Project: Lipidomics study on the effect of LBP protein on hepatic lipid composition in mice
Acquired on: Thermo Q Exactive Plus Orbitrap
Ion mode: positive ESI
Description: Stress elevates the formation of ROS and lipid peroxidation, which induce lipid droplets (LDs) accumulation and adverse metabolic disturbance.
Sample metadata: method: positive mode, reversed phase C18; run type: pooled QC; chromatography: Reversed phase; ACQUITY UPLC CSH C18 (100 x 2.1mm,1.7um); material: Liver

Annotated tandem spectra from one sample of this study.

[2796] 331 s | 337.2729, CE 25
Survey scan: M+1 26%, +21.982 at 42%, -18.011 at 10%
79.0547 62 C6H7+ / 81.0702 253 C6H9+ / 83.0856 107 C6H11+ / 90.9253 43 / 91.0550 51 C7H7+ / 93.0699 58 C7H9+ / 95.0856 258 C7H11+ / 97.1015 68 C7H13+ / 107.0855 74 C8H11+ / 109.1016 151 C8H13+ / 119.0863 52 C9H11+ / 123.1169 72 C9H15+ / 133.1004 52 / 149.1313 54 / 175.1454 45 / 226.8469 135 / 301.2343 88 / 337.2740 999 C21H37O3+ precursor
What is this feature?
Ion formula C21H37O3+; adduct and structure open. Possibly formed in the source.

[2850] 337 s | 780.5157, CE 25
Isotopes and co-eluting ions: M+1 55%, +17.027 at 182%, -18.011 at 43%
79.0546 36 / 81.0702 60 C6H9+ / 86.0965 58 C5H12N+ / 91.0545 43 C7H7+ / 93.0703 35 / 95.0856 72 C7H11+ / 105.0699 33 / 119.0855 37 / 131.0852 47 C10H11+ / 133.1008 40 / 143.0858 32 / 146.9811 39 / 157.1005 32 / 184.0730 999 C5H15NO4P+ / 313.2729 84 / 597.4761 32 / 621.4866 670 / 639.4919 78 C41H68O3P+
What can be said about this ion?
Ion formula C43H75NO9P+; adduct and structure open. Class: Glycerophospholipids.

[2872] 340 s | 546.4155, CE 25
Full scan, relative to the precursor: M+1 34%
81.0702 56 C6H9+ / 86.0967 110 C5H12N+ / 89.0601 49 / 91.0545 55 C7H7+ / 104.1072 856 C5H14NO+ / 109.1010 60 C8H13+ / 127.1114 190 C8H15O+ / 140.1430 280 C9H18N+ / 146.9813 121 / 184.0730 528 C9H12O4+• / 185.0760 96 / 201.1479 999 / 301.2256 95 / 341.3060 110 C21H41O3+ / 385.2726 99 / 407.3848 116 / 487.2776 989 / 511.3782 66 C33H51O4+
Identity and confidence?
The ion is best explained as C33H56NO5+.

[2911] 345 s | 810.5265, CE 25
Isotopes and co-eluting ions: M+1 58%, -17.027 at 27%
79.0549 37 / 81.0704 60 C6H9+ / 83.0858 35 / 93.0701 52 C7H9+ / 95.0858 53 C7H11+ / 109.1015 36 / 121.1014 42 C9H13+ / 131.0853 44 C10H11+ / 135.1169 31 / 145.1010 35 / 184.0731 953 C5H15NO4P+ / 301.2163 30 / 311.2574 999 C19H35O3+ / 311.2992 37 / 335.2558 45 / 337.2729 129 / 359.2570 60 / 385.2729 594
What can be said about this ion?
Lipid PS 38:5 (C44H76NO10P, [M+H]+); chains and positions are not fixed.

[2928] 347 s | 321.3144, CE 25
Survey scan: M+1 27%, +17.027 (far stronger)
81.0704 138 C6H9+ / 83.0860 209 C6H11+ / 85.1013 29 C6H13+ / 95.0859 205 C7H11+ / 97.1015 224 C7H13+ / 107.0856 28 C8H11+ / 109.1012 130 C8H13+ / 111.1170 141 C8H15+ / 121.1011 85 C9H13+ / 123.1168 103 C9H15+ / 125.1323 39 C9H17+ / 135.1167 108 C10H15+ / 137.1327 49 C10H17+ / 149.1324 77 C11H17+ / 151.1480 34 C11H19+ / 163.1473 41 / 303.3040 259 C22H39+ / 321.3145 999 C22H41O+ precursor
Best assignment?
Ion formula C22H41O+; adduct and structure open. Class: Fatty Acyls.

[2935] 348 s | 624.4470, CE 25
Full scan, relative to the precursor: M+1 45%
97.1013 31 / 111.1170 40 C8H15+ / 141.0180 61 C6H5O4+ / 165.0907 999 C10H13O2+ / 184.0734 63 / 431.3874 422 C29H51O2+
Best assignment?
Likely formula C35H58O8 ([M+NH4]+, ion C35H62NO8+). Class: Prenol lipids.
Candidates for C35H58O8 [M+NH4]+, with the chance of each: Cc1c(C)c2c(c(C)c1OC1OC(C(=O)O)C(O)C(O)C1O)CCC(C)(CCCC(C)CCCC(C)CCCC(C)C)O2 (in silico), p=21%; other, p=79%

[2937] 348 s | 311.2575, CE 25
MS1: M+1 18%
81.0704 194 C6H9+ / 83.0861 161 C6H11+ / 93.0703 73 C7H9+ / 95.0858 243 C7H11+ / 97.0653 57 C6H9O+ / 97.1015 111 C7H13+ / 107.0857 50 C8H11+ / 109.1015 104 C8H13+ / 111.0803 53 C7H11O+ / 121.1013 91 C9H13+ / 123.1171 52 C9H15+ / 135.1170 124 C10H15+ / 137.1328 46 C10H17+ / 149.1326 54 C11H17+ / 226.8947 90 / 293.2112 61 / 301.2271 62 / 311.2583 999 C19H35O3+ precursor
Identity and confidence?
Ion formula C19H35O3+; adduct and structure open. May be an in-source fragment of 2911.

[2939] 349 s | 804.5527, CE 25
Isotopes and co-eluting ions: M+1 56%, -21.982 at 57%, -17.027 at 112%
86.0968 42 C5H12N+ / 184.0730 999 C5H15NO4P+ / 804.5506 59 C46H79NO8P+ precursor
Best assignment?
Lipid PC 38:7 (C46H78NO8P, [M+H]+); chains and positions are not fixed.

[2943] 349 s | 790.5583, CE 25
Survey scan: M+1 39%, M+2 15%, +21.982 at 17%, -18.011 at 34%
86.0968 41 C5H12N+ / 184.0729 999 C5H15NO4P+
Annotation?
Likely formula C42H80NO10P ([M+H]+, ion C42H81NO10P+). Class: Glycerophospholipids.

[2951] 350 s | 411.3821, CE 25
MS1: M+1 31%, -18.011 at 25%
81.0702 56 C6H9+ / 95.0856 35 / 99.0445 33 / 109.1012 999 C8H13+ / 127.1118 51 C8H15O+ / 155.0100 34
What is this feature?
Ion formula C26H51O3+; adduct and structure open. Class: Fatty Acyls.

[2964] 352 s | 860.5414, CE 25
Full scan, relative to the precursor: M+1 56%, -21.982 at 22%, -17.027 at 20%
79.0546 68 C6H7+ / 81.0704 79 C6H9+ / 91.0545 82 C7H7+ / 93.0703 75 C7H9+ / 95.0858 80 C7H11+ / 105.0702 64 C8H9+ / 107.0856 60 C8H11+ / 119.0855 88 C9H11+ / 121.1011 55 C9H13+ / 131.0854 64 C10H11+ / 133.1009 66 C10H13+ / 184.0730 129 C5H15NO4P+ / 203.1790 89 C15H23+ / 269.2262 56 C20H29+ / 361.2726 769 / 385.2726 999 C18H42O6P+ / 677.4727 113 C43H66O4P+ / 801.4619 118
Annotation?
Likely formula C48H78NO10P ([M+H]+, ion C48H79NO10P+). Class: Glycerophospholipids.

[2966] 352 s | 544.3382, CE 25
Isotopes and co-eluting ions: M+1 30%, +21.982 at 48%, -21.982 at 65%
86.0968 70 C5H12N+ / 104.1072 189 C5H14NO+ / 146.9815 81 / 184.0730 999 C5H15NO4P+ / 339.2888 40 C21H39O3+ / 485.2622 243 / 544.3359 137 C28H51NO7P+ precursor
Identity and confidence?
Lipid LPC 20:4 (C28H50NO7P, [M+H]+); chains and positions are not fixed.
